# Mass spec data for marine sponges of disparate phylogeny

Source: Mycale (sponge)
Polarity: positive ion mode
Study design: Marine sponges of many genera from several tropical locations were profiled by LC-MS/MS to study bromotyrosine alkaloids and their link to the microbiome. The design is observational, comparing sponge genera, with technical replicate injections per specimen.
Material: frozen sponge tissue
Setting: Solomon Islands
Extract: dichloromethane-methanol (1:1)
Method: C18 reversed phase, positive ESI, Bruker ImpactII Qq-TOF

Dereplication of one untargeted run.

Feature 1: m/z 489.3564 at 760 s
95.0851 147 C7H11+
107.0851 55 C8H11+
109.1005 129 C8H13+
119.0846 79 C9H11+
121.1006 60
123.1163 105
145.1005 73 C11H13+
147.0794 152 C10H11O+
149.1315 67 C11H17+
151.1471 56
159.1160 59 C12H15+
161.0951 80 C11H13O+
163.1469 71 C12H19+
177.1634 105 C13H21+
189.1263 105 C13H17O+
189.1631 74 C14H21+
201.1261 101 C14H17O+
203.1422 74 C14H19O+
203.1778 59 C15H23+
215.1423 122 C15H19O+
217.1577 86 C15H21O+
229.1572 54 C16H21O+
245.2248 54 C18H29+
367.2989 633 C26H39O+
368.3026 174
385.3102 102 C26H41O2+
471.3459 999 C30H47O4+
472.3495 318
Best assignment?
The ion is C30H49O5+.

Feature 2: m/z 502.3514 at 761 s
95.0850 100 C7H11+
109.1005 79 C8H13+
123.1160 61
151.1466 40
173.0589 52 C11H9O2+
175.0744 45 C11H11O2+
187.0754 58 C12H11O2+
190.0853 60 C11H12NO2+
201.0901 38
205.1950 60
215.1054 45 C14H15O2+
219.2106 47 C16H27+
236.1272 44 C13H18NO3+
243.1376 57 C16H19O2+
255.1372 38
383.2928 37
392.2957 51 C27H38NO+
393.2775 74 C27H37O2+
410.3059 331 C27H40NO2+
411.3085 94
442.3307 999 C28H44NO3+
443.3341 310
444.3383 40
502.3523 100 C30H48NO5+ (precursor)
Which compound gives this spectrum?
C30H48NO5+; most likely C30H47NO5 as [M+H]+. No structure assigned.

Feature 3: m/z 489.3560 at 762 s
95.0851 142 C7H11+
107.0845 59 C8H11+
109.1006 128 C8H13+
119.0854 69 C9H11+
121.1002 82
123.1160 83
135.1161 61
145.1005 71 C11H13+
147.0797 153 C10H11O+
147.1164 58 C11H15+
149.1316 57 C11H17+
151.1473 63
157.1003 60 C12H13+
159.1162 60 C12H15+
161.0952 74 C11H13O+
163.1475 61 C12H19+
177.1632 123 C13H21+
189.1264 115 C13H17O+
189.1630 78 C14H21+
201.1266 90 C14H17O+
203.1420 74 C14H19O+
215.1426 96 C15H19O+
217.1580 95 C15H21O+
367.2989 646 C26H39O+
368.3025 163
385.3094 109 C26H41O2+
471.3465 999 C30H47O4+
472.3497 305
Which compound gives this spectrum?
The ion is C30H49O5+.

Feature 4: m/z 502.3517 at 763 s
95.0851 95 C7H11+
109.0999 77 C8H13+
123.1168 49
135.1157 52
137.1313 51
151.1469 60
173.0591 57 C11H9O2+
187.0744 62 C12H11O2+
190.0856 69 C11H12NO2+
201.0900 43 C13H13O2+
205.1942 95
215.1055 69 C14H15O2+
219.2092 41 C16H27+
224.1270 45 C12H18NO3+
236.1287 43 C13H18NO3+
241.1214 42 C16H17O2+
255.1369 67 C17H19O2+
264.1592 41 C15H22NO3+
392.2946 56 C27H38NO+
393.2786 134 C27H37O2+
394.2815 51
397.3086 46 C27H41O2+
410.3047 390 C27H40NO2+
411.3076 110
442.3311 999 C28H44NO3+
443.3344 282
485.3264 53 C30H45O5+
502.3528 95 C30H48NO5+ (precursor)
Identity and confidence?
C30H48NO5+; most likely C30H47NO5 as [M+H]+. No structure assigned.

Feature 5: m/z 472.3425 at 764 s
81.0694 23 C6H9+
95.0853 56 C7H11+
107.0849 21 C8H11+
109.1007 49 C8H13+
119.0851 25 C9H11+
121.1006 24
123.1165 30
135.1163 20
147.0799 24 C10H11O+
149.1319 23 C11H17+
151.1472 24
157.1005 20 C12H13+
160.0755 19 C10H10NO+
163.1478 22 C12H19+
172.0755 23 C11H10NO+
177.1632 27 C13H21+
186.0909 42 C12H12NO+
189.1268 20 C13H17O+
201.1272 23 C14H17O+
205.1947 40
215.1426 27 C15H19O+
366.2786 41 C25H36NO+
367.2987 107 C26H39O+
368.3028 27
385.3083 23 C26H41O2+
408.2897 266 C27H38NO2+
409.2931 87
472.3421 999 C29H46NO4+ (precursor)
Best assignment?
The ion is C29H46NO4+.

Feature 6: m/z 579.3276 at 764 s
169.0466 111 C6H10NaO4+
184.0737 33
423.2891 16
433.2716 42
440.3155 16
472.3424 35
473.3449 16
519.3086 71
520.3116 22
576.4052 31
579.3297 999 C33H48NaO7+ (precursor)
Which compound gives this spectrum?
C33H48NaO7+; most likely C33H48O7 as [M+Na]+. No structure assigned.
Structure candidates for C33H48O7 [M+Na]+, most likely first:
- 0.10 CCC1(C)CCCC2(C)C1CCC1(C)C2CC(OC(=O)CC(C)OC(C)=O)C2(C)C3=C(C=CC12)C(C)(O)OC3=O (in silico)
- 0.03 CC(=O)OC(C)CC(=O)OC1CC2C3(C)CCCC4(CC4C)C3CCC2(C)C2CC(O)C3=C(C(O)CC3=O)C12C (in silico)
- 0.87 other

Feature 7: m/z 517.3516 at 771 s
81.0693 91 C6H9+
95.0847 198 C7H11+
107.0856 68 C8H11+
109.1010 162 C8H13+
119.0838 66
121.1004 89
123.1158 98
135.1160 79
137.1322 76
149.1315 72 C11H17+
151.1471 121
163.1473 78 C12H19+
175.0741 91 C11H11O2+
190.0865 126
205.1951 67
243.1363 119 C16H19O2+
257.1537 80 C17H21O2+
393.2787 199
394.2820 71
395.2934 571 C27H39O2+
396.2973 151
410.3041 234
411.2964 113
412.3181 171
413.3044 999 C27H41O3+
414.3078 275
415.3168 77 C27H43O3+
443.3138 75 C28H43O4+
Identity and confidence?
C31H49O6+; most likely C31H48O6 as [M+H]+. No structure assigned.

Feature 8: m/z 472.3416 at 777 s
81.0694 18 C6H9+
95.0854 64 C7H11+
107.0847 21 C8H11+
109.1006 49 C8H13+
119.0850 24 C9H11+
121.1007 28
123.1160 32
133.1004 19 C10H13+
135.1157 27
137.1320 20
149.1315 25 C11H17+
151.1476 22
160.0752 27 C10H10NO+
162.0910 122 C10H12NO+
172.0744 22 C11H10NO+
174.0924 17
177.1634 19 C13H21+
186.0904 37 C12H12NO+
205.1946 84
215.1427 18 C15H19O+
258.1484 19 C16H20NO2+
366.2795 29 C25H36NO+
367.2985 57 C26H39O+
368.3023 22
408.2895 223 C27H38NO2+
409.2928 71
440.3156 47 C28H42NO3+
472.3419 999 C29H46NO4+ (precursor)
Best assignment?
The ion is C29H46NO4+.

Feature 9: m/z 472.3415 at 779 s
81.0695 29 C6H9+
95.0850 68 C7H11+
107.0847 22 C8H11+
109.1004 56 C8H13+
119.0844 25 C9H11+
121.1008 29
123.1158 34
135.1156 32
137.1318 19
149.1312 24 C11H17+
151.1474 29
153.0774 22
160.0747 29 C10H10NO+
162.0904 135 C10H12NO+
163.1479 20 C12H19+
172.0755 24 C11H10NO+
177.1634 20 C13H21+
186.0907 43 C12H12NO+
188.0701 17 C11H10NO2+
192.1010 17 C11H14NO2+
205.1943 78
366.2792 25 C25H36NO+
367.2976 43 C26H39O+
408.2888 203 C27H38NO2+
409.2929 63
412.3203 28 C27H42NO2+
440.3157 45 C28H42NO3+
472.3413 999 C29H46NO4+ (precursor)
Annotation?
The ion is C29H46NO4+.

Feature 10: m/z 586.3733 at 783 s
95.0854 122 C7H11+
109.1008 110 C8H13+
123.1162 74
149.1316 50 C11H17+
151.1480 54
177.1632 63 C13H21+
184.0752 94 C12H10NO+
205.1949 118
230.0806 161 C13H12NO3+
232.0962 181 C13H14NO3+
244.0976 98 C14H14NO3+
264.1224 106 C14H18NO4+
272.1282 66 C16H18NO3+
276.1223 67 C15H18NO4+
286.1424 82 C17H20NO3+
298.1448 70 C18H20NO3+
300.1591 91 C18H22NO3+
304.1550 69 C17H22NO4+
312.1589 89 C19H22NO3+
326.1745 75 C20H24NO3+
450.3006 647 C29H40NO3+
451.3040 205
482.3265 999 C30H44NO4+
483.3294 311
484.3365 73
554.3492 60 C33H48NO6+
584.4327 51
586.3741 98 C34H52NO7+ (precursor)
Best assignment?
The ion is C34H52NO7+. This ion alone may not settle the call.

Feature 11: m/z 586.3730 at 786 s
95.0848 135 C7H11+
109.1009 114 C8H13+
123.1168 81
151.1476 61
184.0751 105 C12H10NO+
205.1948 134
230.0805 210 C13H12NO3+
232.0963 163 C13H14NO3+
244.0966 102 C14H14NO3+
264.1231 78 C14H18NO4+
272.1277 85 C16H18NO3+
298.1435 85 C18H20NO3+
300.1583 90 C18H22NO3+
312.1592 87 C19H22NO3+
326.1745 84 C20H24NO3+
393.2789 253 C27H37O2+
394.2808 76
411.2893 99 C27H39O3+
450.3007 679 C29H40NO3+
451.3037 203
468.3120 94 C29H42NO4+
482.3263 999 C30H44NO4+
483.3298 324
484.3359 76
511.3421 81 C32H47O5+
554.3486 62 C33H48NO6+
584.4314 74
586.3743 133 C34H52NO7+ (precursor)
Best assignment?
The ion is C34H52NO7+. This ion alone may not settle the call.

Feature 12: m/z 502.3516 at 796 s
95.0850 90 C7H11+
109.1005 90 C8H13+
123.1165 49
135.1162 41
151.1475 73
161.0949 44 C11H13O+
163.1475 46 C12H19+
177.1270 42 C12H17O+
177.1637 65 C13H21+
205.1945 139
219.2094 61 C16H27+
355.2992 113 C25H39O+
365.2832 101 C26H37O+
383.2941 128 C26H39O2+
384.2975 44
393.2784 102 C27H37O2+
395.2935 73 C27H39O2+
397.3088 59 C27H41O2+
410.3052 199 C27H40NO2+
411.2927 98
425.3044 58 C28H41O3+
442.3316 142 C28H44NO3+
443.3159 235 C28H43O4+
444.3188 60
485.3255 999 C30H45O5+
486.3290 321
487.3315 67
502.3531 101 C30H48NO5+ (precursor)
Annotation?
The ion is C30H48NO5+.

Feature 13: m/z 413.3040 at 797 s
81.0695 109 C6H9+
95.0850 292 C7H11+
107.0851 109 C8H11+
109.1004 209 C8H13+
119.0850 92 C9H11+
121.1005 145
123.1165 164
133.1007 104 C10H13+
137.1316 113
145.1011 83 C11H13+
147.1164 78 C11H15+
151.1471 155
159.1164 95 C12H15+
163.1470 89 C12H19+
173.1324 101 C13H17+
175.0740 123 C11H11O2+
177.1635 185 C13H21+
185.1326 75 C14H17+
191.1426 95 C13H19O+
205.1582 75 C14H21O+
205.1955 132
217.1582 91 C15H21O+
219.2101 88 C16H27+
369.3157 147 C26H41O+
395.2941 180 C27H39O2+
397.3103 100
411.2882 125
413.3046 999 C27H41O3+ (precursor)
What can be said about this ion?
The ion is C27H41O3+. May be an in-source fragment.

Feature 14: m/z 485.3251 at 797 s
81.0695 68 C6H9+
95.0846 141 C7H11+
109.1010 142 C8H13+
119.0841 69 C9H11+
121.1006 85
123.1163 119
135.1162 111
145.1003 86 C11H13+
149.1323 100 C11H17+
151.1477 144
163.1472 97 C12H19+
177.1634 127 C13H21+
205.1947 297
219.2099 92 C16H27+
355.2995 239 C25H39O+
356.3029 65
365.2833 239 C26H37O+
366.2859 80
367.3000 80 C26H39O+
383.2943 349 C26H39O2+
384.2975 94
385.3090 156 C26H41O2+
393.2785 125 C27H37O2+
411.2894 403 C27H39O3+
412.2936 100
443.3154 999 C28H43O4+
444.3184 257
485.3259 787 C30H45O5+ (precursor)
Best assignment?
C30H45O5+; most likely C30H44O5 as [M+H]+. No structure assigned.

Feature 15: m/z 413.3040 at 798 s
81.0695 86 C6H9+
95.0849 266 C7H11+
107.0851 97 C8H11+
109.1010 221 C8H13+
119.0852 98 C9H11+
121.1006 102
123.1160 143
133.1003 73 C10H13+
135.1157 76
137.1316 102
145.1003 77 C11H13+
147.0796 101
147.1159 96 C11H15+
149.1319 78 C11H17+
151.1474 79
159.1160 107 C12H15+
163.1475 76 C12H19+
173.1320 121 C13H17+
177.1630 195 C13H21+
189.1635 66 C14H21+
191.1423 92
205.1947 97
217.1585 101
367.3001 102 C26H39O+
369.3131 139
385.3093 100
395.2942 209 C27H39O2+
413.3042 999 C27H41O3+ (precursor)
Identity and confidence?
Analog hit: alphitolic acid | C=C(C)C1CCC2(C(=O)O)CCC3(C)C(CCC4C5(C)CC(O)C(O)C(C)(C)C5CCC43C)C12 | [M+H-H2O]+ | delta -42.0470 | -C3H6. 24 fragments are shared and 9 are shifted. That gives C27H41O3+. The link is tentative.

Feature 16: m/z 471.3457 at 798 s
81.0696 86 C6H9+
95.0850 260 C7H11+
107.0852 103 C8H11+
109.1003 190 C8H13+
119.0849 105 C9H11+
121.1006 100
123.1159 162
135.1157 115
137.1317 94
145.1004 117 C11H13+
147.0799 128 C10H11O+
149.1313 111 C11H17+
151.1467 99
161.0957 89 C11H13O+
163.1470 134 C12H19+
177.1633 122 C13H21+
189.1266 137 C13H17O+
201.1263 135 C14H17O+
203.1425 100 C14H19O+
205.1946 95
215.1424 136 C15H19O+
217.1580 115 C15H21O+
367.2991 755 C26H39O+
368.3026 211
385.3099 332 C26H41O2+
386.3127 114
413.3044 228 C27H41O3+
471.3465 999 C30H47O4+ (precursor)
What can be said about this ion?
The ion is C30H47O4+.

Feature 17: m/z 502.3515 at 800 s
95.0850 82 C7H11+
109.1006 75 C8H13+
123.1161 46
135.1161 35
137.1316 37
149.1316 33
151.1474 65
163.1474 41 C12H19+
177.1631 66 C13H21+
205.1942 140
219.2102 54 C16H27+
355.2989 132 C25H39O+
356.3019 36
365.2832 121 C26H37O+
366.2866 34
383.2940 169 C26H39O2+
384.2976 50
393.2782 105 C27H37O2+
410.3047 233 C27H40NO2+
411.2927 100
425.3043 57 C28H41O3+
442.3307 147 C28H44NO3+
443.3157 216 C28H43O4+
444.3188 64
485.3251 999 C30H45O5+
486.3284 321
487.3315 62
502.3521 78 C30H48NO5+ (precursor)
What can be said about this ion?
The ion is C30H48NO5+.

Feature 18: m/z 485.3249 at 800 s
95.0850 158 C7H11+
109.1003 157 C8H13+
119.0849 57 C9H11+
121.1006 72
123.1160 78
135.1160 66
137.1318 62
145.0999 60 C11H13+
149.0960 59 C10H13O+
149.1314 71 C11H17+
151.1474 103
163.1472 61 C12H19+
177.1632 142 C13H21+
205.1942 217
213.1263 59 C15H17O+
219.2101 76 C16H27+
257.2262 58 C19H29+
355.2986 200 C25H39O+
365.2837 230 C26H37O+
366.2870 67
383.2937 336 C26H39O2+
384.2979 78
393.2783 141 C27H37O2+
411.2889 389 C27H39O3+
412.2926 118
443.3146 999 C28H43O4+
444.3187 301
485.3251 859 C30H45O5+ (precursor)
Annotation?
C30H45O5+; most likely C30H44O5 as [M+H]+. No structure assigned.

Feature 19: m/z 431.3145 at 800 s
81.0694 28
95.0851 95 C7H11+
107.0850 32
109.1004 88 C8H13+
119.0850 27
121.1007 33
123.1159 51
135.1163 38
137.1314 45
147.0797 113 C10H11O+
149.1321 28
151.1473 61
161.0956 47 C11H13O+
163.1471 27
171.1159 27
177.1629 41 C13H21+
189.1269 31
205.1945 64
215.1419 28
229.1582 32
367.2990 142 C26H39O+
368.3026 36
385.3086 35
395.2940 226 C27H39O2+
396.2973 57
413.3043 999 C27H41O3+
414.3077 300
415.3118 41
Identity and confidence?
The ion is C27H43O4+. Class: Steroids and steroid derivatives.

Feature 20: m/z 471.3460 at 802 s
81.0695 98 C6H9+
95.0850 265 C7H11+
109.1013 199 C8H13+
119.0850 102 C9H11+
123.1160 116
135.1159 102
145.1005 116 C11H13+
147.0793 114 C10H11O+
151.1475 91
159.1160 93 C12H15+
161.0950 92 C11H13O+
163.1475 87 C12H19+
171.1162 80 C13H15+
173.1316 84 C13H17+
177.1631 172 C13H21+
189.1267 166 C13H17O+
189.1641 83 C14H21+
201.1276 125 C14H17O+
203.1424 84 C14H19O+
205.1953 94
215.1428 132 C15H19O+
217.1586 106 C15H21O+
367.2993 739 C26H39O+
368.3019 224
385.3105 237 C26H41O2+
397.3097 121 C27H41O2+
413.3055 150 C27H41O3+
471.3469 999 C30H47O4+ (precursor)
Annotation?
The ion is C30H47O4+.
